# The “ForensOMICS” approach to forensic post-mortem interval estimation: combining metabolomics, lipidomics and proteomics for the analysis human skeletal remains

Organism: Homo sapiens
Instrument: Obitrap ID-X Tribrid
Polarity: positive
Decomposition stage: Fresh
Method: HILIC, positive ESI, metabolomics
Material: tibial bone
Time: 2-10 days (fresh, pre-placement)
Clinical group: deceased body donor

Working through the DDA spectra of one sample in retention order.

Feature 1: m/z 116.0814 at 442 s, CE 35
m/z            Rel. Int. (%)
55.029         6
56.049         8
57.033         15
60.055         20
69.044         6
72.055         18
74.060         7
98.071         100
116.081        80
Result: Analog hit: 3-Guanidinopropionic acid | N=C(N)NCCC(=O)O | [M+H]+ | delta -15.9949 | -O. Ion C4H10N3O+, neutral C4H9N3O. The link is tentative.
Peaks: 56.049: C3H6N+ loss of CH4N2O; 57.033: C3H5O+ loss of CH5N3; 74.060: C3H8NO+ loss of CH2N2; 98.071: C4H8N3+ loss of H2O; 116.081: C4H10N3O+ precursor

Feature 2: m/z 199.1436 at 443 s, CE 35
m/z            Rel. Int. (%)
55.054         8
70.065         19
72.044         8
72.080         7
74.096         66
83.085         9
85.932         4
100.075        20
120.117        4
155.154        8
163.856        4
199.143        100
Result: The ion is C10H19N2O2+.
Peaks: 55.054: C4H7+; 70.065: C4H8N+; 72.044: C3H6NO+; 72.080: C4H10N+; 74.096: C4H12N+; 83.085: C6H11+; 100.075: C5H10NO+ loss of C5H9NO; 155.154: C9H19N2+ loss of CO2; 199.143: C10H19N2O2+ precursor

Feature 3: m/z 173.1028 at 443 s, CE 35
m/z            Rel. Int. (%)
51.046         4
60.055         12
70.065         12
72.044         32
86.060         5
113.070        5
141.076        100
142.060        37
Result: The ion is C6H13N4O2+.
Peaks: 70.065: C4H8N+; 72.044: C3H6NO+; 86.060: C4H8NO+ loss of C2H5N3O; 113.070: C5H9N2O+ loss of CH4N2O; 141.076: C5H9N4O+ loss of CH4O; 142.060: C5H8N3O2+ loss of CH5N

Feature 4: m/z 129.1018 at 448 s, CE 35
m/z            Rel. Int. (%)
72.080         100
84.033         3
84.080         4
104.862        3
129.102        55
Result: The ion is C6H13N2O+.
Candidates for C6H12N2O [M+H]+, with the chance of each: 2-amino-1-pyrrolidin-1-ylethanone, NCC(=O)N1CCCC1: 0.14; something else: 0.86
Peaks: 72.080: C4H10N+ loss of C2H3NO; 129.102: C6H13N2O+ precursor

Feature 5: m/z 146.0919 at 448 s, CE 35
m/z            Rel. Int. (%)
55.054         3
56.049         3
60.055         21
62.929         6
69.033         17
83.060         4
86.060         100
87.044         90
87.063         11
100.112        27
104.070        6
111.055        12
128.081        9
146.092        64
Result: Likely formula C5H11N3O2 ([M+H]+, ion C5H12N3O2+). Class: Carboxylic acids and derivatives.
Candidates for C5H11N3O2 [M+H]+, with the chance of each: 4-guanidinobutanoic acid, NC(N)=NCCCC(=O)O: 0.30; 4-(hydrazinylmethylideneamino)butanoic acid, NN=CNCCCC(=O)O: 0.18; something else: 0.52
Peaks: 69.033: C4H5O+ loss of CH7N3O; 86.060: C4H8NO+ loss of CH4N2O; 87.044: C4H7O2+ loss of CH5N3; 104.070: C4H10NO2+ loss of CH2N2; 111.055: C5H7N2O+ loss of H2O + NH3; 128.081: C5H10N3O+ loss of H2O; 146.092: C5H12N3O2+ precursor

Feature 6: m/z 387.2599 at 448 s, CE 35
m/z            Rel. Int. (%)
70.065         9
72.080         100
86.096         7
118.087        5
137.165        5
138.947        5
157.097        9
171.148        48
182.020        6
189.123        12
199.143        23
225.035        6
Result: Likely formula C18H34N4O5 ([M+H]+, ion C18H35N4O5+). Class: Polypeptides.
Candidates for C18H34N4O5 [M+H]+, with the chance of each: CC(NC(=O)C(NC(=O)C(NC(=O)C(N)C(C)C)C(C)C)C(C)C)C(=O)O (in silico): 0.14; something else: 0.86
Peaks: 70.065: C4H8N+; 72.080: C4H10N+; 86.096: C5H12N+; 157.097: C7H13N2O2+; 171.148: C9H19N2O+; 189.123: C8H17N2O3+; 199.143: C10H19N2O2+

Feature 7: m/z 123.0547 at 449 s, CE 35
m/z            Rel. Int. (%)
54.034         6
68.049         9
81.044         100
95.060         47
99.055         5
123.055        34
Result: The ion is C6H7N2O+. Class: Azoles.
Peaks: 54.034: C3H4N+ loss of C3H3NO; 68.049: C4H6N+ loss of C2HNO; 81.044: C4H5N2+ loss of C2H2O; 95.060: C5H7N2+ loss of CO; 123.055: C6H7N2O+ precursor

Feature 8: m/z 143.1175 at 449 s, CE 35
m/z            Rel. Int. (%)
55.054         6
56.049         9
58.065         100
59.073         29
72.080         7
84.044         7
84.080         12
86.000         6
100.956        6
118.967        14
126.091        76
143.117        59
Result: The ion is C7H15N2O+.
Peaks: 55.054: C4H7+ loss of C3H8N2O; 56.049: C3H6N+ loss of C4H9NO; 58.065: C3H8N+ loss of C4H7NO; 72.080: C4H10N+ loss of C3H5NO; 84.044: C4H6NO+ loss of C3H9N; 84.080: C5H10N+ loss of C2H5NO; 126.091: C7H12NO+ loss of NH3; 143.117: C7H15N2O+ precursor

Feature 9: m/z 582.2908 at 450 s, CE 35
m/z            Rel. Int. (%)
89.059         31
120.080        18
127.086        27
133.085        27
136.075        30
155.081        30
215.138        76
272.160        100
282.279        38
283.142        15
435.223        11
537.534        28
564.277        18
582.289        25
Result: Likely formula C30H39N5O7 ([M+H]+, ion C30H40N5O7+). Class: Polypeptides.
Candidates for C30H39N5O7 [M+H]+, with the chance of each: CC(C)C(NC(=O)C1CCCN1C(=O)CNC(=O)C(Cc1ccc(O)cc1)NC(=O)C(N)Cc1ccccc1)C(=O)O: 0.30; CC(C)C(NC(=O)C1CCCN1C(=O)CNC(=O)C(Cc1ccccc1)NC(=O)C(N)Cc1ccc(O)cc1)C(=O)O (in silico): 0.08; something else: 0.62
Peaks: 120.080: C8H10N+; 127.086: C6H11N2O+; 136.075: C8H10NO+; 155.081: C7H11N2O2+; 215.138: C10H19N2O3+; 272.160: C12H22N3O4+; 283.142: C17H19N2O2+; 564.277: C30H38N5O6+ loss of H2O; 582.289: C30H40N5O7+ precursor

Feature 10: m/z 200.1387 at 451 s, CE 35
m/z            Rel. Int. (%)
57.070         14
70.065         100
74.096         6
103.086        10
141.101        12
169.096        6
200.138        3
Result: Likely formula C9H17N3O2 ([M+H]+, ion C9H18N3O2+). Class: Carboxylic acids and derivatives.
Candidates for C9H17N3O2 [M+H]+, with the chance of each: CNC(=O)C(C)NC(=O)C1CCCN1 (in silico): 0.20; something else: 0.80
Peaks: 57.070: C4H9+; 70.065: C4H8N+; 74.096: C4H12N+; 103.086: C4H11N2O+ loss of C5H7NO; 141.101: C7H13N2O+ loss of C2H5NO; 169.096: C8H13N2O2+ loss of CH5N; 200.138: C9H18N3O2+ precursor

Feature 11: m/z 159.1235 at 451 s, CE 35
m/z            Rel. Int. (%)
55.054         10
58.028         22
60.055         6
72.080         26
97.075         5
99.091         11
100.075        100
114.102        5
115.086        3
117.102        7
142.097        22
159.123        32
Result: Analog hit: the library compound | CCCCC(=O)NCCCCN=C(N)N | [M+H]+ | delta -56.0626 | -C4H8. Likely C6H14N4O, observed as [M+H]+. The link is tentative.
Peaks: 58.028: C2H4NO+; 72.080: C4H10N+ loss of C2H5N3O; 97.075: C5H9N2+ loss of CH6N2O; 99.091: C5H11N2+ loss of CH4N2O; 100.075: C5H10NO+ loss of CH5N3; 114.102: C5H12N3+ loss of CH3NO; 115.086: C5H11N2O+ loss of CH4N2; 117.102: C5H13N2O+ loss of CH2N2; 142.097: C6H12N3O+ loss of NH3; 159.123: C6H15N4O+ precursor

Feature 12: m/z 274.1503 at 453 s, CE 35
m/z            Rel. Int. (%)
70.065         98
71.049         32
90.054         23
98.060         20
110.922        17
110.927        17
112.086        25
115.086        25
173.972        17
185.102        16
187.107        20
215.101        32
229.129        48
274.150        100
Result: Likely formula C10H19N5O4 ([M+H]+, ion C10H20N5O4+). Class: Carboxylic acids and derivatives.
Peaks: 70.065: C4H8N+; 71.049: C4H7O+; 90.054: C3H8NO2+; 98.060: C5H8NO+; 112.086: C5H10N3+; 115.086: C5H11N2O+; 185.102: C7H13N4O2+ loss of C3H7NO2; 187.107: C8H15N2O3+ loss of C2H5N3O; 215.101: C9H15N2O4+ loss of CH5N3; 229.129: C9H17N4O3+ loss of CH3NO; 274.150: C10H20N5O4+ precursor

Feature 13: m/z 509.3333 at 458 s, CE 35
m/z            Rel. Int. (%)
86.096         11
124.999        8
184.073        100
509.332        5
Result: The ion is C24H50N2O7P+.
Candidates for C24H49N2O7P [M+H]+, with the chance of each: CCCCCCCCCCCCCCCC(=O)NC(COP(=O)([O-])OCC[N+](C)(C)C)C(=O)O: 0.14; something else: 0.86
Peaks: 86.096: C5H12N+; 124.999: C2H6O4P+; 184.073: C5H15NO4P+; 509.332: C24H50N2O7P+ precursor

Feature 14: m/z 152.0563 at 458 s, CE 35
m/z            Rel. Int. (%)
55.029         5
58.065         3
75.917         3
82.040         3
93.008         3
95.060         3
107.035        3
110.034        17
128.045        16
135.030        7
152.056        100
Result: The ion is C5H6N5O+. Class: Imidazopyrimidines.
Peaks: 55.029: C2H3N2+ loss of C3H3N3O; 82.040: C3H4N3+ loss of C2H2N2O; 93.008: C4HN2O+ loss of CH5N3; 107.035: C4H3N4+ loss of CH3NO; 110.034: C4H4N3O+ loss of CH2N2; 135.030: C5H3N4O+ loss of NH3; 152.056: C5H6N5O+ precursor

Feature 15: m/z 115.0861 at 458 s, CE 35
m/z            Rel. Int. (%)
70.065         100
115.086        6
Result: Likely formula C5H10N2O ([M+H]+, ion C5H11N2O+).
Candidates, with the chance of each: 3-aminopiperidin-2-one, NC1CCCNC1=O as [M+H]+: 0.20; Ornithine, NCCCC(N)C(=O)O as [M+H-H2O]+: 0.18; prolinamide, NC(=O)C1CCCN1 as [M+H]+: 0.11; something else: 0.51
Peaks: 70.065: C4H8N+ loss of CH3NO; 115.086: C5H11N2O+ precursor

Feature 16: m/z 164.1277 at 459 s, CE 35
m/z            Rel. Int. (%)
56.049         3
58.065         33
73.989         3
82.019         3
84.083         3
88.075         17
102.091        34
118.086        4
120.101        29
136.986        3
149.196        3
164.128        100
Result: The ion is C7H18NO3+. Class: Organonitrogen compounds.
Peaks: 56.049: C3H6N+; 58.065: C3H8N+; 88.075: C4H10NO+ loss of C3H8O2; 102.091: C5H12NO+ loss of C2H6O2; 118.086: C5H12NO2+ loss of C2H6O; 120.101: C5H14NO2+ loss of C2H4O; 164.128: C7H18NO3+ precursor

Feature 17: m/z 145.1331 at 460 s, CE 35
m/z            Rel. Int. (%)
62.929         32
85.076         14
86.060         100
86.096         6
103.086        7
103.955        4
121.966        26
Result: Likely formula C7H16N2O ([M+H]+, ion C7H17N2O+).
Peaks: 85.076: C4H9N2+ loss of C3H8O; 86.060: C4H8NO+ loss of C3H9N; 86.096: C5H12N+ loss of C2H5NO; 103.086: C4H11N2O+ loss of C3H6

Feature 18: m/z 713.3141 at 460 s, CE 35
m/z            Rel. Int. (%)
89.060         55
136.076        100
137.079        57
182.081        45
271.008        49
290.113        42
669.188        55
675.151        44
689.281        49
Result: Unassigned.

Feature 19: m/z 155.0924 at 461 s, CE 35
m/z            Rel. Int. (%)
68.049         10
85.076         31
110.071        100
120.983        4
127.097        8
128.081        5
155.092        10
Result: The ion is C6H11N4O+.
Peaks: 68.049: C4H6N+ loss of C2H5N3O; 85.076: C4H9N2+ loss of C2H2N2O; 110.071: C5H8N3+ loss of CH3NO; 127.097: C5H11N4+ loss of CO; 128.081: C5H10N3O+ loss of HCN; 155.092: C6H11N4O+ precursor

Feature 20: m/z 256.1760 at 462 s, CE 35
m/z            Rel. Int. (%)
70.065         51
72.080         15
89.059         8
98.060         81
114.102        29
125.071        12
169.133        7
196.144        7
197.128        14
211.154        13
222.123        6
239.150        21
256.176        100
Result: Likely formula C11H21N5O2 ([M+H]+, ion C11H22N5O2+). Class: Carboxylic acids and derivatives.
Candidates for C11H21N5O2 [M+H]+, with the chance of each: NC(N)=NCCCCNC(=O)C1CCCN1C=O: 0.34; something else: 0.66
Peaks: 70.065: C4H8N+; 72.080: C4H10N+; 98.060: C5H8NO+; 114.102: C5H12N3+; 125.071: C6H9N2O+; 169.133: C9H17N2O+ loss of C2H5N3O; 196.144: C10H18N3O+ loss of CH4N2O; 197.128: C10H17N2O2+ loss of CH5N3; 211.154: C10H19N4O+ loss of CH3NO; 239.150: C11H19N4O2+ loss of NH3; 256.176: C11H22N5O2+ precursor

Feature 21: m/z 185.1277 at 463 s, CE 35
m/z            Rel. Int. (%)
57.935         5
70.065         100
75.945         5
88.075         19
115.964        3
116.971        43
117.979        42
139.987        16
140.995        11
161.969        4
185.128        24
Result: Likely formula C9H16N2O2 ([M+H]+, ion C9H17N2O2+). Class: Carboxylic acids and derivatives.
Candidates for C9H16N2O2 [M+H]+, with the chance of each: morpholin-4-yl(pyrrolidin-2-yl)methanone, O=C(C1CCCN1)N1CCOCC1: 0.28; something else: 0.72
Peaks: 70.065: C4H8N+; 88.075: C4H10NO+ loss of C5H7NO; 185.128: C9H17N2O2+ precursor

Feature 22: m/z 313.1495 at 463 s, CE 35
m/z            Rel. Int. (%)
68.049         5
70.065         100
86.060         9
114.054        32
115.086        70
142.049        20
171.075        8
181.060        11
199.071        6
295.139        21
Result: The ion is C13H21N4O5+. Class: Carboxylic acids and derivatives.
Peaks: 68.049: C4H6N+; 70.065: C4H8N+; 86.060: C4H8NO+; 114.054: C5H8NO2+; 115.086: C5H11N2O+; 142.049: C6H8NO3+; 171.075: C7H11N2O3+; 181.060: C8H9N2O3+; 199.071: C8H11N2O4+; 295.139: C13H19N4O4+ loss of H2O

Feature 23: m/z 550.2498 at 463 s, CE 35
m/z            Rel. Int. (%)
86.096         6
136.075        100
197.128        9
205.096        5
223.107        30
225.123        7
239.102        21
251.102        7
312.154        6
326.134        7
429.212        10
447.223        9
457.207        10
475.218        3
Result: Likely formula C25H35N5O9 ([M+H]+, ion C25H36N5O9+). Class: Polypeptides.
Candidates for C25H35N5O9 [M+H]+, with the chance of each: CC(C)CC(NC(=O)C1CCC(=O)N1)C(=O)NC(CO)C(=O)NC(Cc1ccc(O)cc1)C(=O)NCC(=O)O (in silico): 0.12; CCC(C)C(NC(=O)C1CCC(=O)N1)C(=O)NC(CO)C(=O)NC(Cc1ccc(O)cc1)C(=O)NCC(=O)O (in silico): 0.04; something else: 0.84
Peaks: 86.096: C5H12N+; 136.075: C8H10NO+; 197.128: C10H17N2O2+; 205.096: C11H13N2O2+; 223.107: C11H15N2O3+; 225.123: C11H17N2O3+; 239.102: C11H15N2O4+; 251.102: C12H15N2O4+; 312.154: C14H22N3O5+; 326.134: C14H20N3O6+; 457.207: C23H29N4O6+ loss of C2H7NO3

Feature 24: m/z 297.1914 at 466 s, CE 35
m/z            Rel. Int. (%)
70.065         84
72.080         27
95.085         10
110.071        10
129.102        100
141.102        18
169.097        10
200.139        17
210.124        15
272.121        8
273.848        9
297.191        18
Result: Likely formula C14H24N4O3 ([M+H]+, ion C14H25N4O3+). Class: Carboxylic acids and derivatives.
Peaks: 70.065: C4H8N+; 72.080: C4H10N+; 95.085: C7H11+; 110.071: C5H8N3+; 129.102: C6H13N2O+; 141.102: C7H13N2O+; 169.097: C8H13N2O2+; 200.139: C9H18N3O2+ loss of C5H7NO; 210.124: C12H18O3+•; 297.191: C14H25N4O3+ precursor

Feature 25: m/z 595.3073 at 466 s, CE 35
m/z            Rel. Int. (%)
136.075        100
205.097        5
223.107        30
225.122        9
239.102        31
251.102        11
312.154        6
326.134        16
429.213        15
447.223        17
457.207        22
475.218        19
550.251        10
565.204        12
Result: Likely formula C27H39N5O9 ([M+NH4]+, ion C27H43N6O9+). Class: Polypeptides.
Peaks: 136.075: C8H10NO+; 223.107: C11H15N2O3+; 225.122: C11H17N2O3+; 312.154: C14H22N3O5+; 326.134: C14H20N3O6+

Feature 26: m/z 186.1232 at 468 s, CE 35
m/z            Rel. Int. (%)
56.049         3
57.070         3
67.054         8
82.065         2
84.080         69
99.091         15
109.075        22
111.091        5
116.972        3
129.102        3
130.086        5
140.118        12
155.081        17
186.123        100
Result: The ion is C8H16N3O2+. Class: Carboxylic acids and derivatives.
Peaks: 56.049: C3H6N+; 57.070: C4H9+; 67.054: C5H7+; 84.080: C5H10N+; 99.091: C5H11N2+ loss of C3H5NO2; 109.075: C6H9N2+ loss of C2H7NO2; 111.091: C6H11N2+ loss of C2H5NO2; 129.102: C6H13N2O+ loss of C2H3NO; 130.086: C6H12NO2+ loss of C2H4N2; 140.118: C7H14N3+ loss of CH2O2; 155.081: C7H11N2O2+ loss of CH5N; 186.123: C8H16N3O2+ precursor

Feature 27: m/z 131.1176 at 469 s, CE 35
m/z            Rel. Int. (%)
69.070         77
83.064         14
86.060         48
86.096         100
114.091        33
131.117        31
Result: Likely formula C6H14N2O ([M+H]+, ion C6H15N2O+). Class: Carboxylic acids and derivatives.
Candidates for C6H14N2O [M+H]+, with the chance of each: N-(5-aminopentyl)formamide, NCCCCCNC=O: 0.34; something else: 0.66
Peaks: 69.070: C5H9+ loss of CH6N2O; 86.060: C4H8NO+ loss of C2H7N; 86.096: C5H12N+ loss of CH3NO; 114.091: C6H12NO+ loss of NH3; 131.117: C6H15N2O+ precursor

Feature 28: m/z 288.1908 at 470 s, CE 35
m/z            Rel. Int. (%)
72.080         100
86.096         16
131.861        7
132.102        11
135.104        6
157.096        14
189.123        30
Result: Likely formula C13H25N3O4 ([M+H]+, ion C13H26N3O4+). Class: Polypeptides.
Candidates for C13H25N3O4 [M+H]+, with the chance of each: Val-Gly-Ile, CCC(C)C(NC(=O)CNC(=O)C(N)C(C)C)C(=O)O: 0.36; Val-Gly-Leu, CC(C)CC(NC(=O)CNC(=O)C(N)C(C)C)C(=O)O: 0.09; something else: 0.55
Peaks: 72.080: C4H10N+; 86.096: C5H12N+; 132.102: C6H14NO2+; 157.096: C7H13N2O2+; 189.123: C8H17N2O3+ loss of C5H9NO

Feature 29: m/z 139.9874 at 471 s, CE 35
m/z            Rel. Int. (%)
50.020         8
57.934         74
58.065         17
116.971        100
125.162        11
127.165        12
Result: No annotation.

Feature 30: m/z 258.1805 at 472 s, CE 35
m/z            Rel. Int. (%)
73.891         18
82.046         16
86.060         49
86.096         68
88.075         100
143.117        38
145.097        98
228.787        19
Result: Likely formula C12H23N3O3 ([M+H]+, ion C12H24N3O3+). Class: Carboxylic acids and derivatives.
Candidates for C12H23N3O3 [M+H]+, with the chance of each: CC(C)CC(N)C(=O)NCC(=O)N1CCOCC1 (in silico): 0.14; 2-amino-3-methyl-N-(2-morpholin-4-yl-2-oxoethyl)pentanamide, CCC(C)C(N)C(=O)NCC(=O)N1CCOCC1: 0.04; something else: 0.82
Peaks: 86.060: C4H8NO+; 86.096: C5H12N+; 88.075: C4H10NO+; 143.117: C7H15N2O+; 145.097: C6H13N2O2+

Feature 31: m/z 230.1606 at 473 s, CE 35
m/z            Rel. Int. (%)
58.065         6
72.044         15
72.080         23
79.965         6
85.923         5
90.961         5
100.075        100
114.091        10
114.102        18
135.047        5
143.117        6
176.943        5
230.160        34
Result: Likely formula C9H19N5O2 ([M+H]+, ion C9H20N5O2+).
Candidates for C9H19N5O2 [M+H]+, with the chance of each: CC(=O)NCC(=O)NCCCCNC(=N)N (in silico): 0.09; CC(NC=O)C(=O)NCCCCNC(=N)N (in silico): 0.04; CCNC(=O)C(=O)NCCCCNC(=N)N (in silico): 0.03; something else: 0.84
Peaks: 58.065: C3H8N+; 72.044: C3H6NO+; 72.080: C4H10N+; 100.075: C5H10NO+; 114.091: C6H12NO+; 114.102: C5H12N3+; 143.117: C7H15N2O+ loss of C2H5N3O; 230.160: C9H20N5O2+ precursor

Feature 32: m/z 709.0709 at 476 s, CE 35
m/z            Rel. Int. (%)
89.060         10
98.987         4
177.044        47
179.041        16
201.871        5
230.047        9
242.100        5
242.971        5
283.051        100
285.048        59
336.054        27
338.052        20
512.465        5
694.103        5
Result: Unknown.

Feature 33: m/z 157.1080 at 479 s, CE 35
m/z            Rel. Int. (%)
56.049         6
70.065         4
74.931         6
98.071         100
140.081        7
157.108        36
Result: The ion is C6H13N4O+.
Candidates for C6H12N4O [M+H]+, with the chance of each: 3-(4,5-dihydro-1H-imidazol-2-ylamino)propanamide, NC(=O)CCNC1=NCCN1: 0.15; NC(=O)CC1CCN=C(N)N1 (in silico): 0.04; NC(=O)CCN1CCN=C1N (in silico): 0.04; something else: 0.77
Peaks: 56.049: C3H6N+; 98.071: C4H8N3+ loss of C2H5NO; 140.081: C6H10N3O+ loss of NH3; 157.108: C6H13N4O+ precursor
